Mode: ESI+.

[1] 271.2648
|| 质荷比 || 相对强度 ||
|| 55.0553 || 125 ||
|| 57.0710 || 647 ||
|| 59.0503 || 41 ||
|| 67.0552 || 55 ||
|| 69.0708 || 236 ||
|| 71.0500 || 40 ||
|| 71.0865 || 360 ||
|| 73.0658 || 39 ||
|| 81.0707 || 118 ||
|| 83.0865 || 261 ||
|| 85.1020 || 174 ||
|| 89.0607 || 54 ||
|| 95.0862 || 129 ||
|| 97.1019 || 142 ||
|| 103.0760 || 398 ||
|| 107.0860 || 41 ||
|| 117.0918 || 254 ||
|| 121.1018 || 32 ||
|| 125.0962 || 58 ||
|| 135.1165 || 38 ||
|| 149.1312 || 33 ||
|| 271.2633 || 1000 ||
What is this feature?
Likely formula C17H34O2 ([M+H]+, ion C17H35O2+). (p = 0.99). It comes off at 56.9 min.
Chance of each structure for C17H34O2 [M+H]+: Methyl hexadecanoate, CCCCCCCCCCCCCCCC(=O)OC, p=0.38 | not listed, p=0.62
Annotated peaks: 271.2633 C17H35O2+ precursor | 125.0962 C8H13O+ | 121.1018 C9H13+ | 117.0918 C6H13O2+ | 107.0860 C8H11+ | 103.0760 C5H11O2+ | 97.1019 C7H13+ | 95.0862 C7H11+ | 85.1020 C6H13+ | 83.0865 C6H11+ | 81.0707 C6H9+ | 73.0658 C4H9O+ | 71.0865 C5H11+ | 71.0500 C4H7O+ | 69.0708 C5H9+ | 67.0552 C5H7+ | 59.0503 C3H7O+ | 57.0710 C4H9+ | 55.0553 C4H7+

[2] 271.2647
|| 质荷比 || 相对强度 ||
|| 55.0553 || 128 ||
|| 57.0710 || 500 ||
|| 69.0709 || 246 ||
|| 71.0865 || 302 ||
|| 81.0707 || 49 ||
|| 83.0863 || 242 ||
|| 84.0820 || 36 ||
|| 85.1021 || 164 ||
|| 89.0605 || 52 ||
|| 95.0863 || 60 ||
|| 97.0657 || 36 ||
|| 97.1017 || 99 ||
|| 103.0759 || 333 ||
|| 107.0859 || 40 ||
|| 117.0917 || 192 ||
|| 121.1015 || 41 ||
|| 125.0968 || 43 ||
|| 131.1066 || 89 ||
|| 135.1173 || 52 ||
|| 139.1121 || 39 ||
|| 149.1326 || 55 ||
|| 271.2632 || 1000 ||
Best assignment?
Likely formula C17H34O2 ([M+H]+, ion C17H35O2+). (p = 0.98). It comes off at 57.1 min.
Chance of each structure for C17H34O2 [M+H]+: Methyl hexadecanoate, CCCCCCCCCCCCCCCC(=O)OC, p=0.38 | not listed, p=0.62
Annotated peaks: 271.2632 C17H35O2+ precursor | 149.1326 C11H17+ | 139.1121 C9H15O+ | 135.1173 C10H15+ | 131.1066 C7H15O2+ | 125.0968 C8H13O+ | 121.1015 C9H13+ | 117.0917 C6H13O2+ | 107.0859 C8H11+ | 103.0759 C5H11O2+ | 97.1017 C7H13+ | 97.0657 C6H9O+ | 95.0863 C7H11+ | 85.1021 C6H13+ | 83.0863 C6H11+ | 81.0707 C6H9+ | 71.0865 C5H11+ | 69.0709 C5H9+ | 57.0710 C4H9+ | 55.0553 C4H7+

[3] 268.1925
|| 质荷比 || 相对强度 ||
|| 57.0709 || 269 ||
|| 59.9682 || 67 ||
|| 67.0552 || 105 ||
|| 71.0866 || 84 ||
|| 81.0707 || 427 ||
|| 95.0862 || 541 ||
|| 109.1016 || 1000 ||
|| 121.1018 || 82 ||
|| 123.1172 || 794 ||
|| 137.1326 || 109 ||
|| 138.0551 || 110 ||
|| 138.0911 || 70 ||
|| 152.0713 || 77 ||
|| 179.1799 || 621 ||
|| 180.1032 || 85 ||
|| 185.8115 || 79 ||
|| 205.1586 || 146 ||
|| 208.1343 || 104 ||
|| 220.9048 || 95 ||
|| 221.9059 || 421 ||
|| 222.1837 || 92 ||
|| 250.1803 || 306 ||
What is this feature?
Best ion formula, uncertain: C15H26NO3+. (p = 0.80). It comes off at 57.1 min.
Annotated peaks: 208.1343 C12H18NO2+ (C3H8O lost) | 180.1032 C10H14NO2+ (C5H12O lost) | 179.1799 C13H23+ (C2H3NO3 lost) | 152.0713 C8H10NO2+ | 138.0551 C7H8NO2+ | 137.1326 C10H17+ | 123.1172 C9H15+ | 121.1018 C9H13+ | 109.1016 C8H13+ | 95.0862 C7H11+ | 81.0707 C6H9+ | 71.0866 C5H11+ | 67.0552 C5H7+ | 57.0709 C4H9+

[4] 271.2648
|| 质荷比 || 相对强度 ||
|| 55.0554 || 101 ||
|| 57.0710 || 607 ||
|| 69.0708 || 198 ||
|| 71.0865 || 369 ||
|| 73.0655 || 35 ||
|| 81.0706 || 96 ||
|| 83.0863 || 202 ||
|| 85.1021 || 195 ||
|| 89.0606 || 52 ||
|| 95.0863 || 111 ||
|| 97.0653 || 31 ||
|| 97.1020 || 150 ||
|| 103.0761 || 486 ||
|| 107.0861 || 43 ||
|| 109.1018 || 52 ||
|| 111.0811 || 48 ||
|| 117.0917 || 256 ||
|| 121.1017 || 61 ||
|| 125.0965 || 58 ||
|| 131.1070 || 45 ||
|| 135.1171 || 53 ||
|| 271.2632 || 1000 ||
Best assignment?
Likely formula C17H34O2 ([M+H]+, ion C17H35O2+). (p = 0.99). It comes off at 56.7 min.
Chance of each structure for C17H34O2 [M+H]+: Methyl hexadecanoate, CCCCCCCCCCCCCCCC(=O)OC, p=0.38 | not listed, p=0.62
Annotated peaks: 271.2632 C17H35O2+ precursor | 135.1171 C10H15+ | 131.1070 C7H15O2+ | 125.0965 C8H13O+ | 121.1017 C9H13+ | 117.0917 C6H13O2+ | 111.0811 C7H11O+ | 109.1018 C8H13+ | 107.0861 C8H11+ | 103.0761 C5H11O2+ | 97.1020 C7H13+ | 97.0653 C6H9O+ | 95.0863 C7H11+ | 85.1021 C6H13+ | 83.0863 C6H11+ | 81.0706 C6H9+ | 73.0655 C4H9O+ | 71.0865 C5H11+ | 69.0708 C5H9+ | 57.0710 C4H9+ | 55.0554 C4H7+

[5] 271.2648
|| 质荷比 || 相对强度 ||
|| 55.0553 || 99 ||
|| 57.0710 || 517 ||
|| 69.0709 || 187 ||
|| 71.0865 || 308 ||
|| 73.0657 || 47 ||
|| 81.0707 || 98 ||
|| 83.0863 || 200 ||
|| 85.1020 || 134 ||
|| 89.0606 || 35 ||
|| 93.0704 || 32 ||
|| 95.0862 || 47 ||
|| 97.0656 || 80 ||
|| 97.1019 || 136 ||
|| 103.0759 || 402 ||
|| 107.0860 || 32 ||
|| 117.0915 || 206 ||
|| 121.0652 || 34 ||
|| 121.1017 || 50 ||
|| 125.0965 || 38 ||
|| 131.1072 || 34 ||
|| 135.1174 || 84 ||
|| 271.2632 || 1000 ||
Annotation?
Likely formula C17H34O2 ([M+H]+, ion C17H35O2+). (p = 0.98). It comes off at 57.1 min.
Chance of each structure for C17H34O2 [M+H]+: Methyl hexadecanoate, CCCCCCCCCCCCCCCC(=O)OC, p=0.38 | not listed, p=0.62
Annotated peaks: 271.2632 C17H35O2+ precursor | 135.1174 C10H15+ | 131.1072 C7H15O2+ | 125.0965 C8H13O+ | 121.1017 C9H13+ | 117.0915 C6H13O2+ | 107.0860 C8H11+ | 103.0759 C5H11O2+ | 97.1019 C7H13+ | 97.0656 C6H9O+ | 95.0862 C7H11+ | 93.0704 C7H9+ | 85.1020 C6H13+ | 83.0863 C6H11+ | 81.0707 C6H9+ | 73.0657 C4H9O+ | 71.0865 C5H11+ | 69.0709 C5H9+ | 57.0710 C4H9+ | 55.0553 C4H7+

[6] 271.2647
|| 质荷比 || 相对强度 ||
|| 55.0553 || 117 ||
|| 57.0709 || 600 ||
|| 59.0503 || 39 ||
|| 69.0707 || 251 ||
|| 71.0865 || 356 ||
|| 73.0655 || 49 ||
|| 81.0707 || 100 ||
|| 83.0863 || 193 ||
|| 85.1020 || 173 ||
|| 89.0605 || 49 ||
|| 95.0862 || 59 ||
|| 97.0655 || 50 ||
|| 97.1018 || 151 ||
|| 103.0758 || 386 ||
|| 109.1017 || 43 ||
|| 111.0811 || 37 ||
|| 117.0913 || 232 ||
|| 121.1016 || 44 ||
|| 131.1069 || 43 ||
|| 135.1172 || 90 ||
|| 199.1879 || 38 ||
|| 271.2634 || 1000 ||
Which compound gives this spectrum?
Likely formula C17H34O2 ([M+H]+, ion C17H35O2+). (p = 0.98). It comes off at 57.0 min.
Chance of each structure for C17H34O2 [M+H]+: Methyl hexadecanoate, CCCCCCCCCCCCCCCC(=O)OC, p=0.38 | not listed, p=0.62
Annotated peaks: 271.2634 C17H35O2+ precursor | 135.1172 C10H15+ | 131.1069 C7H15O2+ | 121.1016 C9H13+ | 117.0913 C6H13O2+ | 111.0811 C7H11O+ | 109.1017 C8H13+ | 103.0758 C5H11O2+ | 97.1018 C7H13+ | 97.0655 C6H9O+ | 95.0862 C7H11+ | 85.1020 C6H13+ | 83.0863 C6H11+ | 81.0707 C6H9+ | 73.0655 C4H9O+ | 71.0865 C5H11+ | 69.0707 C5H9+ | 59.0503 C3H7O+ | 57.0709 C4H9+ | 55.0553 C4H7+

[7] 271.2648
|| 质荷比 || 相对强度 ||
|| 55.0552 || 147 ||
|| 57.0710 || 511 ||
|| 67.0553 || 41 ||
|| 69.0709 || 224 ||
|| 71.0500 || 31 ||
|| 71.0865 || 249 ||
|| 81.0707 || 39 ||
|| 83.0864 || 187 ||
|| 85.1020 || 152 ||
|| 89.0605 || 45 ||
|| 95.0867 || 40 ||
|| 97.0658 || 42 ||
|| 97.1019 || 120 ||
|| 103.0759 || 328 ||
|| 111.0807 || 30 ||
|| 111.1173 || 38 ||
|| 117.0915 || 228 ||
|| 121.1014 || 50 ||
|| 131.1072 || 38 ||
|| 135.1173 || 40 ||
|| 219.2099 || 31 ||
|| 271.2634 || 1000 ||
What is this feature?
Ion formula C17H35O2+; adduct and structure open. (p = 1.00). It comes off at 57.0 min.
Annotated peaks: 271.2634 C17H35O2+ precursor | 135.1173 C10H15+ | 131.1072 C7H15O2+ | 121.1014 C9H13+ | 117.0915 C6H13O2+ | 111.1173 C8H15+ | 111.0807 C7H11O+ | 103.0759 C5H11O2+ | 97.1019 C7H13+ | 97.0658 C6H9O+ | 95.0867 C7H11+ | 85.1020 C6H13+ | 83.0864 C6H11+ | 81.0707 C6H9+ | 71.0865 C5H11+ | 71.0500 C4H7O+ | 69.0709 C5H9+ | 67.0553 C5H7+ | 57.0710 C4H9+ | 55.0552 C4H7+

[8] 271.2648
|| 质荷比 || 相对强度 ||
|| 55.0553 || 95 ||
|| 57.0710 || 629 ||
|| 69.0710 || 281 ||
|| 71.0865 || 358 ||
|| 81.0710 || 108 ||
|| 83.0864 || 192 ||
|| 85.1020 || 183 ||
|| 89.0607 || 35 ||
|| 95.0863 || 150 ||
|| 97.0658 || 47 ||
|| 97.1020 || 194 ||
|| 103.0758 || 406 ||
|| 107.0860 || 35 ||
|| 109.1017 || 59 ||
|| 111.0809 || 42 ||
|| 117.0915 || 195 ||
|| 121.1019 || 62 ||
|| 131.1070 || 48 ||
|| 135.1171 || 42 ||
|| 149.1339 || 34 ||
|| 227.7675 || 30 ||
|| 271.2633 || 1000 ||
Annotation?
Likely formula C17H34O2 ([M+H]+, ion C17H35O2+). (p = 0.98). It comes off at 56.9 min.
Chance of each structure for C17H34O2 [M+H]+: Methyl hexadecanoate, CCCCCCCCCCCCCCCC(=O)OC, p=0.38 | not listed, p=0.62
Annotated peaks: 271.2633 C17H35O2+ precursor | 149.1339 C11H17+ | 135.1171 C10H15+ | 131.1070 C7H15O2+ | 121.1019 C9H13+ | 117.0915 C6H13O2+ | 111.0809 C7H11O+ | 109.1017 C8H13+ | 107.0860 C8H11+ | 103.0758 C5H11O2+ | 97.1020 C7H13+ | 97.0658 C6H9O+ | 95.0863 C7H11+ | 85.1020 C6H13+ | 83.0864 C6H11+ | 81.0710 C6H9+ | 71.0865 C5H11+ | 69.0710 C5H9+ | 57.0710 C4H9+ | 55.0553 C4H7+

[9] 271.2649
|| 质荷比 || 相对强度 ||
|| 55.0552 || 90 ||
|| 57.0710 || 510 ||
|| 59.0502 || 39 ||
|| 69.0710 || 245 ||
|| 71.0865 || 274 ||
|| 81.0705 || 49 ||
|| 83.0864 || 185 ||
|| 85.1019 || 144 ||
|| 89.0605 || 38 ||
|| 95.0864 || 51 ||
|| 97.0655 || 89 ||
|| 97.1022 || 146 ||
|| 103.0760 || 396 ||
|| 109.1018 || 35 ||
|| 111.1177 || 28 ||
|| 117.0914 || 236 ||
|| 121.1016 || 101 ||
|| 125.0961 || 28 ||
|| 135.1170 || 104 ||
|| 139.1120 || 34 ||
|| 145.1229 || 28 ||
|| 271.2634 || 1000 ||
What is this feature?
Likely formula C17H34O2 ([M+H]+, ion C17H35O2+). (p = 0.98). It comes off at 56.9 min.
Chance of each structure for C17H34O2 [M+H]+: Methyl hexadecanoate, CCCCCCCCCCCCCCCC(=O)OC, p=0.38 | not listed, p=0.62
Annotated peaks: 271.2634 C17H35O2+ precursor | 145.1229 C8H17O2+ | 139.1120 C9H15O+ | 135.1170 C10H15+ | 125.0961 C8H13O+ | 121.1016 C9H13+ | 117.0914 C6H13O2+ | 111.1177 C8H15+ | 109.1018 C8H13+ | 103.0760 C5H11O2+ | 97.1022 C7H13+ | 97.0655 C6H9O+ | 95.0864 C7H11+ | 85.1019 C6H13+ | 83.0864 C6H11+ | 81.0705 C6H9+ | 71.0865 C5H11+ | 69.0710 C5H9+ | 59.0502 C3H7O+ | 57.0710 C4H9+ | 55.0552 C4H7+

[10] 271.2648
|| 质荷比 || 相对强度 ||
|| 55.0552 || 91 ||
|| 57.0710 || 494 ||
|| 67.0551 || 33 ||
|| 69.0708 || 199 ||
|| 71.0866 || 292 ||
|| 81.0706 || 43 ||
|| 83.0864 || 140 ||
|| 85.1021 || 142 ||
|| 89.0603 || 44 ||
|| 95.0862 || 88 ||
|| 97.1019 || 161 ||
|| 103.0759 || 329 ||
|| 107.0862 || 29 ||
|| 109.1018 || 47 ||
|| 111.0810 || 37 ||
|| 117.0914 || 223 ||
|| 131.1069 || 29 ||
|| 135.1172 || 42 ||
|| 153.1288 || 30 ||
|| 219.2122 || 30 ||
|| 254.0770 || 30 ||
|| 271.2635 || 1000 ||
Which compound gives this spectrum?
Likely formula C17H34O2 ([M+H]+, ion C17H35O2+). Class: Fatty Acyls. (p = 0.97). It comes off at 57.0 min.
Chance of each structure for C17H34O2 [M+H]+: Methyl hexadecanoate, CCCCCCCCCCCCCCCC(=O)OC, p=0.38 | not listed, p=0.62
Annotated peaks: 271.2635 C17H35O2+ precursor | 219.2122 C16H27+ (CH8O2 lost) | 135.1172 C10H15+ | 131.1069 C7H15O2+ | 117.0914 C6H13O2+ | 111.0810 C7H11O+ | 109.1018 C8H13+ | 107.0862 C8H11+ | 103.0759 C5H11O2+ | 97.1019 C7H13+ | 95.0862 C7H11+ | 85.1021 C6H13+ | 83.0864 C6H11+ | 81.0706 C6H9+ | 71.0866 C5H11+ | 69.0708 C5H9+ | 67.0551 C5H7+ | 57.0710 C4H9+ | 55.0552 C4H7+

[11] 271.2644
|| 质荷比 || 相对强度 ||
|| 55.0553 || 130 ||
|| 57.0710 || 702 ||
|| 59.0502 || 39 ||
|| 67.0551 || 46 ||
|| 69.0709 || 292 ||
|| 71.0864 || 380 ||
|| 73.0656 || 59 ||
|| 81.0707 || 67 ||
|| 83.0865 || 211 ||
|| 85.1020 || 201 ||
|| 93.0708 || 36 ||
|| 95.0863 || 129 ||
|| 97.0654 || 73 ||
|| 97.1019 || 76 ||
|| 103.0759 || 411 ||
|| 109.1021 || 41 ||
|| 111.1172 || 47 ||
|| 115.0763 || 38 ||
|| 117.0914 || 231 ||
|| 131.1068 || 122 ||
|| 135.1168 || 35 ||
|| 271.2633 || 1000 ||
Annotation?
Likely formula C17H34O2 ([M+H]+, ion C17H35O2+). (p = 0.98). It comes off at 57.7 min.
Chance of each structure for C17H34O2 [M+H]+: Methyl hexadecanoate, CCCCCCCCCCCCCCCC(=O)OC, p=0.38 | not listed, p=0.62
Annotated peaks: 271.2633 C17H35O2+ precursor | 135.1168 C10H15+ | 131.1068 C7H15O2+ | 117.0914 C6H13O2+ | 115.0763 C6H11O2+ | 111.1172 C8H15+ | 109.1021 C8H13+ | 103.0759 C5H11O2+ | 97.1019 C7H13+ | 97.0654 C6H9O+ | 95.0863 C7H11+ | 93.0708 C7H9+ | 85.1020 C6H13+ | 83.0865 C6H11+ | 81.0707 C6H9+ | 73.0656 C4H9O+ | 71.0864 C5H11+ | 69.0709 C5H9+ | 67.0551 C5H7+ | 59.0502 C3H7O+ | 57.0710 C4H9+ | 55.0553 C4H7+

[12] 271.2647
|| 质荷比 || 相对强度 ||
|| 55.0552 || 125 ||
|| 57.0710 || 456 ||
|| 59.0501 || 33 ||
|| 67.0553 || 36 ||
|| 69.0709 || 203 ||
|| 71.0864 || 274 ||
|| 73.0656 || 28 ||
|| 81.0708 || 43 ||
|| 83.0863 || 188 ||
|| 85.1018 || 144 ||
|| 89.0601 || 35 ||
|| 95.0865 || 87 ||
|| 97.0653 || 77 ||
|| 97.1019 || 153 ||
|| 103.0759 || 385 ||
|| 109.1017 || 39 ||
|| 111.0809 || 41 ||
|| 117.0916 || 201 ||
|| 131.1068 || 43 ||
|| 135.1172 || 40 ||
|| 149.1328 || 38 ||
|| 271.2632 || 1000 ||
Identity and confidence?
Likely formula C17H34O2 ([M+H]+, ion C17H35O2+). (p = 0.98). It comes off at 57.2 min.
Chance of each structure for C17H34O2 [M+H]+: Methyl hexadecanoate, CCCCCCCCCCCCCCCC(=O)OC, p=0.38 | not listed, p=0.62
Annotated peaks: 271.2632 C17H35O2+ precursor | 149.1328 C11H17+ | 135.1172 C10H15+ | 131.1068 C7H15O2+ | 117.0916 C6H13O2+ | 111.0809 C7H11O+ | 109.1017 C8H13+ | 103.0759 C5H11O2+ | 97.1019 C7H13+ | 97.0653 C6H9O+ | 95.0865 C7H11+ | 85.1018 C6H13+ | 83.0863 C6H11+ | 81.0708 C6H9+ | 73.0656 C4H9O+ | 71.0864 C5H11+ | 69.0709 C5H9+ | 67.0553 C5H7+ | 59.0501 C3H7O+ | 57.0710 C4H9+ | 55.0552 C4H7+

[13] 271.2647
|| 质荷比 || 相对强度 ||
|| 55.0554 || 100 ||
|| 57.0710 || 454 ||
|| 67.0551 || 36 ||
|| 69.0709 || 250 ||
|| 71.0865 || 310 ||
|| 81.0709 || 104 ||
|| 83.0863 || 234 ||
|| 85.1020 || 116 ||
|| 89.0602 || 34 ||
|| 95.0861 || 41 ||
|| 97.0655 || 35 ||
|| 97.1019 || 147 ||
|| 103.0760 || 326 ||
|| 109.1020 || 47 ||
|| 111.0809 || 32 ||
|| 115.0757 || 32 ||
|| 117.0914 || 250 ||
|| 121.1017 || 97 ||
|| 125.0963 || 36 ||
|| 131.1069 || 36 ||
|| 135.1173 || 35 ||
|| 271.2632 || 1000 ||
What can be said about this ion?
Likely formula C17H34O2 ([M+H]+, ion C17H35O2+). (p = 0.99). It comes off at 57.5 min.
Chance of each structure for C17H34O2 [M+H]+: Methyl hexadecanoate, CCCCCCCCCCCCCCCC(=O)OC, p=0.38 | not listed, p=0.62
Annotated peaks: 271.2632 C17H35O2+ precursor | 135.1173 C10H15+ | 131.1069 C7H15O2+ | 125.0963 C8H13O+ | 121.1017 C9H13+ | 117.0914 C6H13O2+ | 115.0757 C6H11O2+ | 111.0809 C7H11O+ | 109.1020 C8H13+ | 103.0760 C5H11O2+ | 97.1019 C7H13+ | 97.0655 C6H9O+ | 95.0861 C7H11+ | 85.1020 C6H13+ | 83.0863 C6H11+ | 81.0709 C6H9+ | 71.0865 C5H11+ | 69.0709 C5H9+ | 67.0551 C5H7+ | 57.0710 C4H9+ | 55.0554 C4H7+

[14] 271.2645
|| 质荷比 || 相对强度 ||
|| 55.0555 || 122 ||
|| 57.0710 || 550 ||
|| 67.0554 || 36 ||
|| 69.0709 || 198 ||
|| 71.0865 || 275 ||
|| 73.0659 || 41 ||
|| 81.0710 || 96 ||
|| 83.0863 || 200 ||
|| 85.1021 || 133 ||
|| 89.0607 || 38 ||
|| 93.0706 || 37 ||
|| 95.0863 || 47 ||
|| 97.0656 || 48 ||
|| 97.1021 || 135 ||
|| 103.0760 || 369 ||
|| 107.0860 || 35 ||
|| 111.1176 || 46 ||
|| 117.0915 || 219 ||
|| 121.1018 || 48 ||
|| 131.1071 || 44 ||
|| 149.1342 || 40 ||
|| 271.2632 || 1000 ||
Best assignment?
Likely formula C17H34O2 ([M+H]+, ion C17H35O2+). Class: Fatty Acyls. (p = 0.98). It comes off at 57.6 min.
Chance of each structure for C17H34O2 [M+H]+: Methyl hexadecanoate, CCCCCCCCCCCCCCCC(=O)OC, p=0.38 | not listed, p=0.62
Annotated peaks: 271.2632 C17H35O2+ precursor | 149.1342 C11H17+ | 131.1071 C7H15O2+ | 121.1018 C9H13+ | 117.0915 C6H13O2+ | 111.1176 C8H15+ | 107.0860 C8H11+ | 103.0760 C5H11O2+ | 97.1021 C7H13+ | 97.0656 C6H9O+ | 95.0863 C7H11+ | 93.0706 C7H9+ | 85.1021 C6H13+ | 83.0863 C6H11+ | 81.0710 C6H9+ | 73.0659 C4H9O+ | 71.0865 C5H11+ | 69.0709 C5H9+ | 67.0554 C5H7+ | 57.0710 C4H9+ | 55.0555 C4H7+

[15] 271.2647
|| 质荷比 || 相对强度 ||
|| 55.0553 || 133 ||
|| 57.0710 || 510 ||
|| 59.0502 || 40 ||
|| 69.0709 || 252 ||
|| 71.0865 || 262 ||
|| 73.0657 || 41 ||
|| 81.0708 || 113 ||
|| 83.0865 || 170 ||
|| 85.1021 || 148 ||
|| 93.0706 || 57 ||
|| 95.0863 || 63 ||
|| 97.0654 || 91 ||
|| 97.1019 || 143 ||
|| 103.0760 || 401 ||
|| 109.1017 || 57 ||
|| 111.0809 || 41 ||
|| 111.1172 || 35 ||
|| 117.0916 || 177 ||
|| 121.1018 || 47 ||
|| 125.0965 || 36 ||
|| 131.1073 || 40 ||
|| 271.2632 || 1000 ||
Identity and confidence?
Likely formula C17H34O2 ([M+H]+, ion C17H35O2+). Class: Fatty Acyls. (p = 0.98). It comes off at 57.2 min.
Chance of each structure for C17H34O2 [M+H]+: Methyl hexadecanoate, CCCCCCCCCCCCCCCC(=O)OC, p=0.38 | not listed, p=0.62
Annotated peaks: 271.2632 C17H35O2+ precursor | 131.1073 C7H15O2+ | 125.0965 C8H13O+ | 121.1018 C9H13+ | 117.0916 C6H13O2+ | 111.1172 C8H15+ | 111.0809 C7H11O+ | 109.1017 C8H13+ | 103.0760 C5H11O2+ | 97.1019 C7H13+ | 97.0654 C6H9O+ | 95.0863 C7H11+ | 93.0706 C7H9+ | 85.1021 C6H13+ | 83.0865 C6H11+ | 81.0708 C6H9+ | 73.0657 C4H9O+ | 71.0865 C5H11+ | 69.0709 C5H9+ | 59.0502 C3H7O+ | 57.0710 C4H9+ | 55.0553 C4H7+

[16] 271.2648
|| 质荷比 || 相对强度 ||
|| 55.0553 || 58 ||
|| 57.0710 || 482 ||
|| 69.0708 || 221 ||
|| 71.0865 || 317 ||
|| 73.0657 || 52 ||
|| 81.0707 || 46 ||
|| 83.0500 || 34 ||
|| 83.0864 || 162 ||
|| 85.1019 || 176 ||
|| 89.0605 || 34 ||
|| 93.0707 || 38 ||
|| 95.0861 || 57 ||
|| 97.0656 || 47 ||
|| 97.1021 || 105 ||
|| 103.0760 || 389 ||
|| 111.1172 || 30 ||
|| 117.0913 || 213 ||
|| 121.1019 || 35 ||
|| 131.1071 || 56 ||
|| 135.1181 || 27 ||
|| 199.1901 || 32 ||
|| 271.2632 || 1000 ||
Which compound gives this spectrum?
Likely formula C17H34O2 ([M+H]+, ion C17H35O2+). Class: Fatty Acyls. (p = 0.97). It comes off at 57.3 min.
Chance of each structure for C17H34O2 [M+H]+: Methyl hexadecanoate, CCCCCCCCCCCCCCCC(=O)OC, p=0.38 | not listed, p=0.62
Annotated peaks: 271.2632 C17H35O2+ precursor | 135.1181 C10H15+ | 131.1071 C7H15O2+ | 121.1019 C9H13+ | 117.0913 C6H13O2+ | 111.1172 C8H15+ | 103.0760 C5H11O2+ | 97.1021 C7H13+ | 97.0656 C6H9O+ | 95.0861 C7H11+ | 93.0707 C7H9+ | 85.1019 C6H13+ | 83.0864 C6H11+ | 83.0500 C5H7O+ | 81.0707 C6H9+ | 73.0657 C4H9O+ | 71.0865 C5H11+ | 69.0708 C5H9+ | 57.0710 C4H9+ | 55.0553 C4H7+

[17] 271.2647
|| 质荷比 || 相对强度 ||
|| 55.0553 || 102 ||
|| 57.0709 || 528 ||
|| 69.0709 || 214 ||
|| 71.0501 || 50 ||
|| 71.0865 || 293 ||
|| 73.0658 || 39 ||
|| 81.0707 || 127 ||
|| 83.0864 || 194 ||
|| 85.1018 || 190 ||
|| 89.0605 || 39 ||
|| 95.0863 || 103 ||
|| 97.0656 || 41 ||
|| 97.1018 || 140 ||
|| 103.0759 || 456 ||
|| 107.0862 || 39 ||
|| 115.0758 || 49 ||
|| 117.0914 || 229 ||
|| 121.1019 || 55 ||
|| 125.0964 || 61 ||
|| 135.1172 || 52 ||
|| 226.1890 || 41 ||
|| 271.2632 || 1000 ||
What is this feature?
Likely formula C17H34O2 ([M+H]+, ion C17H35O2+). (p = 0.98). It comes off at 57.3 min.
Chance of each structure for C17H34O2 [M+H]+: Methyl hexadecanoate, CCCCCCCCCCCCCCCC(=O)OC, p=0.38 | not listed, p=0.62
Annotated peaks: 271.2632 C17H35O2+ precursor | 135.1172 C10H15+ | 125.0964 C8H13O+ | 121.1019 C9H13+ | 117.0914 C6H13O2+ | 115.0758 C6H11O2+ | 107.0862 C8H11+ | 103.0759 C5H11O2+ | 97.1018 C7H13+ | 97.0656 C6H9O+ | 95.0863 C7H11+ | 85.1018 C6H13+ | 83.0864 C6H11+ | 81.0707 C6H9+ | 73.0658 C4H9O+ | 71.0865 C5H11+ | 71.0501 C4H7O+ | 69.0709 C5H9+ | 57.0709 C4H9+ | 55.0553 C4H7+

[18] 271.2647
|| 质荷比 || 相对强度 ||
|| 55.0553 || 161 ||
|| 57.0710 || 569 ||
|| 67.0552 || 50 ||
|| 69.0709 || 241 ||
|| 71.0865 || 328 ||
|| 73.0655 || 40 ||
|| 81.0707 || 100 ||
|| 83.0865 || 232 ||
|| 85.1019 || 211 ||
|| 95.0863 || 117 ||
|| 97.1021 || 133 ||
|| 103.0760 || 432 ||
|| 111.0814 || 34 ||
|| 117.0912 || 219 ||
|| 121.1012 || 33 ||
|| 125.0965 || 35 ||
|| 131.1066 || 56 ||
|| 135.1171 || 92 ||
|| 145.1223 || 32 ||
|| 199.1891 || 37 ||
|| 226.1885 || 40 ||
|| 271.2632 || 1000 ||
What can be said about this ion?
Likely formula C17H34O2 ([M+H]+, ion C17H35O2+). Class: Fatty Acyls. (p = 0.98). It comes off at 57.4 min.
Chance of each structure for C17H34O2 [M+H]+: Methyl hexadecanoate, CCCCCCCCCCCCCCCC(=O)OC, p=0.38 | not listed, p=0.62
Annotated peaks: 271.2632 C17H35O2+ precursor | 145.1223 C8H17O2+ | 135.1171 C10H15+ | 131.1066 C7H15O2+ | 125.0965 C8H13O+ | 121.1012 C9H13+ | 117.0912 C6H13O2+ | 111.0814 C7H11O+ | 103.0760 C5H11O2+ | 97.1021 C7H13+ | 95.0863 C7H11+ | 85.1019 C6H13+ | 83.0865 C6H11+ | 81.0707 C6H9+ | 73.0655 C4H9O+ | 71.0865 C5H11+ | 69.0709 C5H9+ | 67.0552 C5H7+ | 57.0710 C4H9+ | 55.0553 C4H7+

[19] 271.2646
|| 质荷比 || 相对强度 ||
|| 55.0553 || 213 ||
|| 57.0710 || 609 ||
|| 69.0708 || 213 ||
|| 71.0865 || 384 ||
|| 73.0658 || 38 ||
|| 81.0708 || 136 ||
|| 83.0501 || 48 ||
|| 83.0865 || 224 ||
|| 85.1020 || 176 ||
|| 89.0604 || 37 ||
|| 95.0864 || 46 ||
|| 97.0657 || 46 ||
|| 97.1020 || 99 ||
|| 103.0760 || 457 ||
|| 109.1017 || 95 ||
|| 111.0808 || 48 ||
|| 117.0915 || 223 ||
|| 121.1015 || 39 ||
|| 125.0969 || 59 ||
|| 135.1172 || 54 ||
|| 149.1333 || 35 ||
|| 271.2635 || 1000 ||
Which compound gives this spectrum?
Likely formula C17H34O2 ([M+H]+, ion C17H35O2+). (p = 0.98). It comes off at 57.7 min.
Chance of each structure for C17H34O2 [M+H]+: Methyl hexadecanoate, CCCCCCCCCCCCCCCC(=O)OC, p=0.38 | not listed, p=0.62
Annotated peaks: 271.2635 C17H35O2+ precursor | 149.1333 C11H17+ | 135.1172 C10H15+ | 125.0969 C8H13O+ | 121.1015 C9H13+ | 117.0915 C6H13O2+ | 111.0808 C7H11O+ | 109.1017 C8H13+ | 103.0760 C5H11O2+ | 97.1020 C7H13+ | 97.0657 C6H9O+ | 95.0864 C7H11+ | 85.1020 C6H13+ | 83.0865 C6H11+ | 83.0501 C5H7O+ | 81.0708 C6H9+ | 73.0658 C4H9O+ | 71.0865 C5H11+ | 69.0708 C5H9+ | 57.0710 C4H9+ | 55.0553 C4H7+

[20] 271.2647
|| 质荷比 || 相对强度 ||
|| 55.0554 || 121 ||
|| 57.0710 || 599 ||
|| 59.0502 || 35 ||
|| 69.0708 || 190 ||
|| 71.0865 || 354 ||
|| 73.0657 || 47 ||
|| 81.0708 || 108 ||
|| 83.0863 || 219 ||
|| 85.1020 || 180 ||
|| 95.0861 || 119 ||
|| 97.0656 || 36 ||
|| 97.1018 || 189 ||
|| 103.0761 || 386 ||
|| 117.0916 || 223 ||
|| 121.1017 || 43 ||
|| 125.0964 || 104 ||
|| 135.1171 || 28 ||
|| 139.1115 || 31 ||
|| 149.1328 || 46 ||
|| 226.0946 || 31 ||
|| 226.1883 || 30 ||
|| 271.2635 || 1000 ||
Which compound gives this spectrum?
Likely formula C17H34O2 ([M+H]+, ion C17H35O2+). (p = 0.98). It comes off at 57.4 min.
Chance of each structure for C17H34O2 [M+H]+: Methyl hexadecanoate, CCCCCCCCCCCCCCCC(=O)OC, p=0.38 | not listed, p=0.62
Annotated peaks: 271.2635 C17H35O2+ precursor | 149.1328 C11H17+ | 135.1171 C10H15+ | 125.0964 C8H13O+ | 121.1017 C9H13+ | 117.0916 C6H13O2+ | 103.0761 C5H11O2+ | 97.1018 C7H13+ | 97.0656 C6H9O+ | 95.0861 C7H11+ | 85.1020 C6H13+ | 83.0863 C6H11+ | 81.0708 C6H9+ | 73.0657 C4H9O+ | 71.0865 C5H11+ | 69.0708 C5H9+ | 59.0502 C3H7O+ | 57.0710 C4H9+ | 55.0554 C4H7+

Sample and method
Sample origin: Streptomyces coelicolor
MS platform: Diones UltiMate 3000
Preparation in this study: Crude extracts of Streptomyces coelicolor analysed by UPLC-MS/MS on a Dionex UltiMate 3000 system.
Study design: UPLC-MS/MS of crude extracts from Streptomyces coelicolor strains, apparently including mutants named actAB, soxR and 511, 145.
Study: Streptomyces data August 2019
